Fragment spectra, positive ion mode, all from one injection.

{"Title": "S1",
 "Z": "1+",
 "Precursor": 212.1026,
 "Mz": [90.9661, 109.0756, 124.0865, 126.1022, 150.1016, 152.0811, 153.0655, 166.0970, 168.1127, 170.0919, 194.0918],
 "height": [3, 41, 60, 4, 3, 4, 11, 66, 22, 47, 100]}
C9H14N3O3+; most likely C9H13N3O3 as [M+H]+. No structure assigned. Class: Carboxylic acids and derivatives. Confidence 0.98. RT 1.0 min.
Structure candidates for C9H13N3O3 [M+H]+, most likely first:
  N-Acetyl-1-methyl-histidine, CC(=O)NC(Cc1cn(C)cn1)C(=O)O, p=22%
  N-Acetyl-3-methylhistidine, CC(=O)NC(Cc1cncn1C)C(=O)O, p=15%
  none of these, p=63%
Peak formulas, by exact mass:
  m/z 109.0756 C6H9N2+
  m/z 124.0865 C6H10N3+
  m/z 126.1022 C6H12N3+
  m/z 153.0655 C7H9N2O2+
  m/z 166.0970 C8H12N3O+
  m/z 168.1127 C8H14N3O+
  m/z 170.0919 C7H12N3O2+
  m/z 194.0918 C9H12N3O2+

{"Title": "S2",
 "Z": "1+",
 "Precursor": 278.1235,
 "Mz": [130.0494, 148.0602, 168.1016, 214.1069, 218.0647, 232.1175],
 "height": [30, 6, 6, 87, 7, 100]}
C11H20NO7+; most likely C11H19NO7 as [M+H]+. No structure assigned. Confidence 0.95. RT 1.3 min.
Peak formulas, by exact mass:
  m/z 130.0494 C5H8NO3+
  m/z 148.0602 C5H10NO4+
  m/z 168.1016 C9H14NO2+
  m/z 214.1069 C10H16NO4+
  m/z 218.0647 C8H12NO6+
  m/z 232.1175 C10H18NO5+

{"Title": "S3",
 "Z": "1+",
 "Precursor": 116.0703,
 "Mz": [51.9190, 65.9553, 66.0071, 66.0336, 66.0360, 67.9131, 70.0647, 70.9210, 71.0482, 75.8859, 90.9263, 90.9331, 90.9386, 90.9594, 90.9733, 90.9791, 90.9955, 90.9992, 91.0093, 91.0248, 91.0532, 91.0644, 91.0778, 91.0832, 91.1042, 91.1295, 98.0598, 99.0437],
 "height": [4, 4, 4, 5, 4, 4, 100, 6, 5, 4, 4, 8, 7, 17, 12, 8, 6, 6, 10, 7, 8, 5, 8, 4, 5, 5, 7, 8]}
Composition C5H10NO2+; not identified further. Class: Carboxylic acids and derivatives. Confidence 1.00. RT 2.5 min.
Peak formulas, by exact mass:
  m/z 66.0336 C4H4N+
  m/z 70.0647 C4H8N+
  m/z 71.0482 C4H7O+
  m/z 98.0598 C5H8NO+
  m/z 99.0437 C5H7O2+

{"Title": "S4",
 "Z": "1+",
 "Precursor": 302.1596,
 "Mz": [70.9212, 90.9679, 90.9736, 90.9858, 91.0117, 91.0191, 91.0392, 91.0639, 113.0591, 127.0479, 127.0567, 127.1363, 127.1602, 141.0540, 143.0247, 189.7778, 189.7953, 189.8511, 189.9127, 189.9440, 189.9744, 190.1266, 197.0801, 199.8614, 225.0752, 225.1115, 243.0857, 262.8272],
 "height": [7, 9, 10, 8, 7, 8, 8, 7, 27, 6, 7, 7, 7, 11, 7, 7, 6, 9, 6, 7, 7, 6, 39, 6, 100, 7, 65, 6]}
Composition C14H24NO6+; not identified further. Confidence 0.94. RT 2.5 min.
Peak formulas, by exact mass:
  m/z 91.0392 C3H7O3+
  m/z 113.0591 C6H9O2+
  m/z 141.0540 C7H9O3+
  m/z 197.0801 C10H13O4+
  m/z 225.0752 C11H13O5+
  m/z 225.1115 C12H17O4+
  m/z 243.0857 C11H15O6+

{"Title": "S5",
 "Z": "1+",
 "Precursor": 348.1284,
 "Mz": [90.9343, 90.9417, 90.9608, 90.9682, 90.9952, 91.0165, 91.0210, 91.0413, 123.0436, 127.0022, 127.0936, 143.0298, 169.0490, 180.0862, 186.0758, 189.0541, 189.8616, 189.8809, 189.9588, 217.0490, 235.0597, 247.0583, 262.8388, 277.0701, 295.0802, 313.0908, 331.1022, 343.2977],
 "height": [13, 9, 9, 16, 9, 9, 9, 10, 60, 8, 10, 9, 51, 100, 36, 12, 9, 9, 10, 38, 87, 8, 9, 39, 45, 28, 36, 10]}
Composition C14H22NO9+; not identified further. Confidence 0.98. RT 3.5 min.
Peak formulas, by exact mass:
  m/z 123.0436 C7H7O2+
  m/z 127.0022 C5H3O4+
  m/z 169.0490 C8H9O4+
  m/z 180.0862 C6H14NO5+
  m/z 186.0758 C8H12NO4+
  m/z 189.0541 C11H9O3+
  m/z 217.0490 C12H9O4+
  m/z 235.0597 C12H11O5+
  m/z 277.0701 C14H13O6+
  m/z 295.0802 C14H15O7+
  m/z 313.0908 C14H17O8+
  m/z 331.1022 C14H19O9+

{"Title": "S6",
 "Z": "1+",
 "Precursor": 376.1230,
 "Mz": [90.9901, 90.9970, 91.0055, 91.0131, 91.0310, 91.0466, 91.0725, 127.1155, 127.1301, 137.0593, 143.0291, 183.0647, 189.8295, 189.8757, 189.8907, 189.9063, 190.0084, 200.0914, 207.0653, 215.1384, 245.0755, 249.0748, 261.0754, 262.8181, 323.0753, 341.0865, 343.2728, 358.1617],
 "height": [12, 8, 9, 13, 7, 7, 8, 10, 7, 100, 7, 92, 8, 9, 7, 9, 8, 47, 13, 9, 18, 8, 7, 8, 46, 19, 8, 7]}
Composition C15H22NO10+; not identified further. Confidence 1.00. RT 3.9 min.
Peak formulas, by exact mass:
  m/z 137.0593 C8H9O2+
  m/z 183.0647 C9H11O4+
  m/z 200.0914 C9H14NO4+
  m/z 207.0653 C11H11O4+
  m/z 249.0748 C13H13O5+
  m/z 261.0754 C14H13O5+
  m/z 323.0753 C15H15O8+
  m/z 341.0865 C15H17O9+

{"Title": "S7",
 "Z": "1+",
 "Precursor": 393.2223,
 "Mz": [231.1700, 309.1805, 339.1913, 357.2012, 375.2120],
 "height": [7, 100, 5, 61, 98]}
C17H33N2O8+; most likely C17H32N2O8 as [M+H]+. No structure assigned. Confidence 0.93. RT 4.1 min.
Peak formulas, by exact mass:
  m/z 231.1700 C11H23N2O3+
  m/z 309.1805 C16H25N2O4+
  m/z 339.1913 C17H27N2O5+
  m/z 357.2012 C17H29N2O6+
  m/z 375.2120 C17H31N2O7+

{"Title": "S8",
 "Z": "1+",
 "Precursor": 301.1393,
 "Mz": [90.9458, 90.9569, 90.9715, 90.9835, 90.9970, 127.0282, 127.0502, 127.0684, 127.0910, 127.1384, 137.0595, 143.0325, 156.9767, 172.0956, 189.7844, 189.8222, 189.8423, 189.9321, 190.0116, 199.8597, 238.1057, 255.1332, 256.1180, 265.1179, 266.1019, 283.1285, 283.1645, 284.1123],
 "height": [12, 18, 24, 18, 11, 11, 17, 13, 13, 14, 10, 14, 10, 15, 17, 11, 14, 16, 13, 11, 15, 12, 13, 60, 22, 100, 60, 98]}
Composition C13H21N2O6+; not identified further. Confidence 0.99. RT 4.3 min.
Peak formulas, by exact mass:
  m/z 127.0502 C5H7N2O2+
  m/z 137.0595 C8H9O2+
  m/z 172.0956 C8H14NO3+
  m/z 255.1332 C12H19N2O4+
  m/z 256.1180 C12H18NO5+
  m/z 265.1179 C13H17N2O4+
  m/z 266.1019 C13H16NO5+
  m/z 283.1285 C13H19N2O5+
  m/z 284.1123 C13H18NO6+

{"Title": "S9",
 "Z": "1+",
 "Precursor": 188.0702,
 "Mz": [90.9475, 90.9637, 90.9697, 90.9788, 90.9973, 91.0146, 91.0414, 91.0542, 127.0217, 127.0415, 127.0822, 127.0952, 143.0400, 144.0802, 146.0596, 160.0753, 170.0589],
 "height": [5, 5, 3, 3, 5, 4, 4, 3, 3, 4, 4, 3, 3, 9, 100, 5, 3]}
Composition C11H10NO2+; not identified further. Confidence 0.99. RT 4.4 min.
Peak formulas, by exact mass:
  m/z 144.0802 C10H10N+
  m/z 146.0596 C9H8NO+
  m/z 160.0753 C10H10NO+

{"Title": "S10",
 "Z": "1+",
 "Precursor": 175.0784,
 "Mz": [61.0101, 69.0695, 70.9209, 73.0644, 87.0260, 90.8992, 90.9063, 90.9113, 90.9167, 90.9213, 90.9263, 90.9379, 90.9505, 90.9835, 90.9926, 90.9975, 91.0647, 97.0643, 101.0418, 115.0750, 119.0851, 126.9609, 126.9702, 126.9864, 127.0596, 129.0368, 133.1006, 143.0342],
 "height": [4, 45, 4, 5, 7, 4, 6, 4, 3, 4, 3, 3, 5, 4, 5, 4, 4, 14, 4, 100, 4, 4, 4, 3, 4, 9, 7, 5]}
Composition C8H15O2S+; not identified further. Confidence 0.99. RT 4.6 min.
Peak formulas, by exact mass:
  m/z 69.0695 C5H9+
  m/z 73.0644 C4H9O+
  m/z 87.0260 C4H7S+
  m/z 97.0643 C6H9O+
  m/z 115.0750 C6H11O2+
  m/z 129.0368 C6H9OS+

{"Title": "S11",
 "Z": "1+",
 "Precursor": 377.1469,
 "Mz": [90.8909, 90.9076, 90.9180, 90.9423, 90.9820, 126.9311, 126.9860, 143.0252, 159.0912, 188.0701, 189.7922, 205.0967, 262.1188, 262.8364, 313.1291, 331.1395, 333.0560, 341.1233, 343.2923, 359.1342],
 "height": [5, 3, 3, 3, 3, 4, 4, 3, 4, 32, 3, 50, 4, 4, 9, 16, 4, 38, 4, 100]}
C17H21N4O6+; most likely C17H20N4O6 as [M+H]+. No structure assigned. Confidence 0.96. RT 4.8 min.
Structure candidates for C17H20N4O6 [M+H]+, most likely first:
  NC(CC(=O)O)C(=O)NCC(=O)NC(Cc1c[nH]c2ccccc12)C(=O)O, p=48%
  NCC(=O)NC(CC(=O)O)C(=O)NC(Cc1c[nH]c2ccccc12)C(=O)O, p=4%
  none of these, p=48%
Peak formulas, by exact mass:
  m/z 159.0912 C10H11N2+
  m/z 188.0701 C11H10NO2+
  m/z 205.0967 C11H13N2O2+
  m/z 313.1291 C16H17N4O3+
  m/z 331.1395 C16H19N4O4+
  m/z 341.1233 C17H17N4O4+
  m/z 359.1342 C17H19N4O5+

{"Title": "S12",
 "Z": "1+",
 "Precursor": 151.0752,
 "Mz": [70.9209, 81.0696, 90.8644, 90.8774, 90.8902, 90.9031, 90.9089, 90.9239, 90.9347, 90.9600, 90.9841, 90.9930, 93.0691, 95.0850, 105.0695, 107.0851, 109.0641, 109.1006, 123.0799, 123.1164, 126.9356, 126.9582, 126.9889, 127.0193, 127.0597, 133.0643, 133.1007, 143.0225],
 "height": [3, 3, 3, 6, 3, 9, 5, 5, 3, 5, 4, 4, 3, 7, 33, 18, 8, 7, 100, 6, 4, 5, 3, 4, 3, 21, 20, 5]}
Composition C9H11O2+; not identified further. Confidence 1.00. RT 4.9 min.
Peak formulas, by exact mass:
  m/z 95.0850 C7H11+
  m/z 105.0695 C8H9+
  m/z 107.0851 C8H11+
  m/z 109.0641 C7H9O+
  m/z 123.0799 C8H11O+
  m/z 133.0643 C9H9O+

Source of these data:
Organism: Homo sapiens
Instrument: LTQ Orbitrap
Treatment: blueberry (Vaccinium corymbosum) supplement
Material: urine
Method: positive ionization, DDA, LTQ Orbitrap
Time: 240 min
Project: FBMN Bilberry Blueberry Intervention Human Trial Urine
Keywords: Metabolomics, Clinical trial, Human Urine, High Resolution LC-MS
